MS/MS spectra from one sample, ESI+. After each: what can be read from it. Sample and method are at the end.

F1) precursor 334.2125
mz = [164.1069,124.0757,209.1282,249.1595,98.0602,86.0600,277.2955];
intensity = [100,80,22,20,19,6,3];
ann = ["C10H14NO+","C7H10NO+","C11H17N2O2+","C14H21N2O2+ (C4H7NO lost)","C5H8NO+","C4H8NO+",""]
Assignment: Likely formula C18H27N3O3 ([M+H]+, ion C18H28N3O3+). RT = 2.8 min.
Candidates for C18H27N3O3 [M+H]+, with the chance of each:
- O=C1CCCN1C=CCC(CCN1CCCC1=O)N1CCCC1=O (in silico): 0.07
- O=C1CCCN1C1CC(N2CCCC2=O)CC(N2CCCC2=O)C1 (in silico): 0.03
- none of these: 0.90

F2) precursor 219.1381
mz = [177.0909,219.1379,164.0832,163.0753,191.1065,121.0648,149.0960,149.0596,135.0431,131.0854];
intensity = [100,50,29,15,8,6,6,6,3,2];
ann = ["C11H13O2+ (C3H6 lost)","precursor","C10H12O2+•","C10H11O2+ (C4H8 lost)","C12H15O2+ (C2H4 lost)","C8H9O+ (C6H10O lost)","C10H13O+ (C4H6O lost)","C9H9O2+ (C5H10 lost)","",""]
Assignment: Ion formula C14H19O2+; adduct and structure open. Possibly formed in the source. RT = 3.2 min

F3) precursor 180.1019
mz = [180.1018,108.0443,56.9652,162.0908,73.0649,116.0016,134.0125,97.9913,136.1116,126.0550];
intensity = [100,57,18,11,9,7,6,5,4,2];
ann = ["precursor","C6H6NO+ (C4H8O lost)","","C10H12NO+ (H2O lost)","C4H9O+","","","","C9H14N+ (CO2 lost)","C6H8NO2+ (C4H6 lost)"]
Assignment: Ion formula C10H14NO2+; adduct and structure open. RT = 3.5 min

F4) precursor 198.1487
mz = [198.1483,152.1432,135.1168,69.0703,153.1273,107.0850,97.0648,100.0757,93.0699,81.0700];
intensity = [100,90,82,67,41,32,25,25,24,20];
ann = ["precursor","C10H18N+ (CH2O2 lost)","C10H15+ (CH5NO2 lost)","C5H9+","C10H17O+ (CH3NO lost)","C8H11+ (C3H9NO2 lost)","C6H9O+","C5H10NO+ (C6H10O lost)","C7H9+","C6H9+"]
Assignment: Ion formula C11H20NO2+; adduct and structure open. RT = 3.6 min.
Candidates, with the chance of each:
- azacyclododecane-2,12-dione, O=C1CCCCCCCCCC(=O)N1 as [M+H]+: 0.09
- 11-amino-11-oxoundecanoic acid, NC(=O)CCCCCCCCCC(=O)O as [M+H-H2O]+ (in silico): 0.03
- none of these: 0.88

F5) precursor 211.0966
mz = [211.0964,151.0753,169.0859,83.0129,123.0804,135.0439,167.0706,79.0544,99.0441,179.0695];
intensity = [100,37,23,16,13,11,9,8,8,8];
ann = ["precursor","C9H11O2+ (C2H4O2 lost)","C9H13O3+ (C2H2O lost)","C4H3O2+","C8H11O+ (C3H4O3 lost)","C8H7O2+ (C3H8O2 lost)","C9H11O3+ (C2H4O lost)","C6H7+","C5H7O2+","C10H11O3+ (CH4O lost)"]
Assignment: Ion formula C11H15O4+; adduct and structure open. RT = 3.7 min

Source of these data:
Source given for the study: environmental samples
Acquired on: Q Exactive
Sample: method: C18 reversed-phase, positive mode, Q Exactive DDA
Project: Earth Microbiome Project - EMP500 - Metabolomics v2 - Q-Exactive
